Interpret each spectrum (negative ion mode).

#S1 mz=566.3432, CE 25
224.0677|73 <C7H15NO5P->, 242.0776|23, 281.2466|1000 <C18H33O2->, 506.3217|800 <C25H49NO7P- loss of C2H4O2>
Interpretation: C27H53NO9P-; most likely C26H52NO7P as [M+HCOO]-. No structure assigned. Class: Glycerophospholipids. Confidence 0.99. Observed at 2.3 min.

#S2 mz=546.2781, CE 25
76.1014|20, 152.9944|27, 196.0354|92, 280.1699|21,
281.2108|40 <C17H29O3->, 281.2466|1000 <C18H33O2->, 478.2910|819 <C23H45NO7P- loss of CHNaO2>, 546.2732|31 <precursor>
Interpretation: The ion is C24H46NNaO9P-. Class: Glycerophospholipids. This ion alone may not settle the call. Confidence 0.97. Observed at 2.2 min.

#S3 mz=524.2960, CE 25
78.9571|125, 88.0803|24, 152.9940|1000 <C3H6O5P->, 283.2390|33,
287.9311|29, 327.2303|67 <C22H31O2- loss of C2H16NO7P>, 437.2644|911 <C21H42O7P- loss of C3H5NO2>, 464.3120|123,
524.2963|171 <precursor>
Interpretation: The ion is C24H47NO9P-. Class: Glycerophospholipids. Confidence 1.00. Observed at 2.3 min.

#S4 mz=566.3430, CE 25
224.0675|78 <C7H15NO5P->, 242.0790|26, 281.2466|1000 <C18H33O2->, 506.2340|23,
506.3220|812 <C25H49NO7P- loss of C2H4O2>
Interpretation: Level 3: LPC 18:1 | C26H52NO7P | [M+HCOO]-. Observed at 2.2 min.

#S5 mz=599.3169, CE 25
78.9573|10, 102.9551|17, 104.0333|15, 149.8262|12,
152.9940|226 <C3H6O5P->, 168.0466|7, 226.8030|19, 226.8242|9,
241.0101|143 <C6H10O8P->, 283.2621|291 <C18H35O2->, 315.0465|133 <C9H16O10P->, 419.2534|60 <C21H40O6P- loss of C6H12O6>,
599.3167|1000 <precursor>
Interpretation: Lipid: LPI 18:0 (C27H53O12P, [M-H]-). Observed at 2.2 min.

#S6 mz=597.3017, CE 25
78.0932|50, 152.9940|212 <C3H6O5P->, 230.2837|81, 241.0098|150 <C6H10O8P->,
255.2700|54, 281.2465|281 <C18H33O2->, 315.0468|129 <C9H16O10P->, 464.4035|53,
597.3004|1000 <precursor>
Interpretation: lysophosphatidylinositol; LPI 18:1; C27H51O12P; [M-H]-. Observed at 1.9 min.

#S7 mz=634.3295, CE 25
112.9841|1000 <C2H2NaO4->, 220.8768|196, 230.0634|308 <C7H13NNaO6->, 235.0723|220,
389.2597|186, 506.5881|214
Interpretation: The ion is C28H54NNaO11P-. This ion alone may not settle the call. Confidence 0.95. Observed at 2.3 min.

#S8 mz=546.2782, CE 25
89.0601|111 <C4H9O2->, 152.9938|705, 267.9147|111, 280.0174|141 <C6H12NNaO8P->,
281.2467|994 <C18H33O2->, 291.0683|119, 315.3836|111, 459.2491|111 <C23H40O7P- loss of CH6NNaO2>,
478.2908|809 <C23H45NO7P- loss of CHNaO2>, 538.2412|132, 542.5383|108, 546.2798|1000 <precursor>
Interpretation: The ion is C24H46NNaO9P-. Class: Glycerophospholipids. This ion alone may not settle the call. Confidence 0.98. Observed at 2.5 min.

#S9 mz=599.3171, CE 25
78.9570|8, 149.8241|12, 149.8390|8, 152.9940|189 <C3H6O5P->,
227.8578|8, 241.0100|144 <C6H10O8P->, 283.2256|8, 283.2623|285 <C18H35O2->,
315.0465|130 <C9H16O10P->, 419.2540|68 <C21H40O6P- loss of C6H12O6>, 599.3168|1000 <precursor>
Interpretation: Level 3: LPI 18:0 | C27H53O12P | [M-H]-. Observed at 2.4 min.

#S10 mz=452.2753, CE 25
196.0356|43 <C5H11NO5P->, 214.0451|21, 255.2309|1000 <C16H31O2- loss of C5H12NO5P>, 452.2746|260 <precursor>
Interpretation: LPE 16:0, C21H44NO7P, [M-H]-; lysophosphatidylethanolamine by its class-specific fragments. The spectrum gives chain length, not branching or attachment site. Observed at 2.1 min.

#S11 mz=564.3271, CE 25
90.9689|55, 101.0227|95 <C4H5O3->, 155.9386|55, 174.9562|48,
196.0360|118 <C5H11NO5P->, 255.2309|701 <C16H31O2->, 277.3429|52, 279.2307|1000 <C18H31O2->,
279.2641|65, 320.3606|52, 452.2763|546 <C21H43NO7P- loss of C6H8O2>, 504.3078|515
Interpretation: Level 3: LPC 18:2 | C26H50NO7P | [M+HCOO]-. Observed at 2.1 min.

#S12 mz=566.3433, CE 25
118.8740|52, 128.0244|53, 224.0691|73 <C14H10NO2->, 281.2466|1000 <C18H33O2->,
340.0274|54, 346.6954|45, 355.0748|48, 506.3223|792 <C25H49NO7P- loss of C2H4O2>
Interpretation: lysophosphatidylcholine; LPC 18:1; C26H52NO7P; [M+HCOO]-. Observed at 2.4 min.

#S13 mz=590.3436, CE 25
110.9313|181, 226.7933|418, 226.8188|273, 305.2460|1000 <C20H33O2->,
414.3777|195, 421.4669|181, 530.3187|491
Interpretation: lysophosphatidylcholine; LPC 20:3; C28H52NO7P; [M+HCOO]-. Observed at 2.0 min.

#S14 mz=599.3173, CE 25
78.9573|12, 149.8252|12, 152.9939|198 <C3H6O5P->, 174.9543|7,
231.0785|6, 241.0100|149 <C6H10O8P->, 242.9407|6, 283.2263|9,
283.2623|273 <C18H35O2->, 315.0470|130 <C9H16O10P->, 419.2532|67 <C21H40O6P- loss of C6H12O6>, 599.3170|1000 <precursor>
Interpretation: [M-H]- of LPI 18:0, C27H53O12P (rule-based lipid annotation). Observed at 2.5 min.

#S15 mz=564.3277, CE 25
101.0226|57, 168.0406|49, 255.2320|52, 279.2313|1000 <C18H31O2->,
309.7776|45, 312.1392|41, 504.3065|483 <C25H47NO7P- loss of C2H4O2>
Interpretation: LPC 18:2, C26H50NO7P, [M+HCOO]-; lysophosphatidylcholine by its class-specific fragments. Observed at 2.0 min.

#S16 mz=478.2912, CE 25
214.0465|25, 229.1180|31, 229.1403|33, 253.2146|43 <C16H29O2->,
281.2107|51 <C17H29O3- loss of C6H16NO4P>, 281.2464|1000 <C18H33O2- loss of C5H12NO5P>, 300.2500|22, 478.2845|129 <precursor>
Interpretation: LPE 18:1, C23H46NO7P, [M-H]-; lysophosphatidylethanolamine by its class-specific fragments. Observed at 2.1 min.

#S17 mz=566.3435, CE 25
242.0783|32, 281.2465|1000 <C18H33O2->, 506.3216|418 <C25H49NO7P- loss of C2H4O2>
Interpretation: Lipid: LPC 18:1 (C26H52NO7P, [M+HCOO]-). Observed at 2.0 min.

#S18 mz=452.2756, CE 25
110.9430|20, 196.0354|87, 214.0466|35, 255.2311|1000 <C16H31O2- loss of C5H12NO5P>,
452.2750|333 <precursor>
Interpretation: LPE 16:0, C21H44NO7P, [M-H]-; lysophosphatidylethanolamine by its class-specific fragments. Observed at 2.5 min.

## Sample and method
Source: Mus musculus
Acquired on: Thermo Q Exactive Plus Orbitrap
This injection: treatment: normal diet; method: negative mode, reversed phase C18; time: 16 weeks; material: liver; genotype: wild type; chromatography: Reversed phase; ACQUITY UPLC CSH C18 (100 x 2.1mm,1.7um)
Project: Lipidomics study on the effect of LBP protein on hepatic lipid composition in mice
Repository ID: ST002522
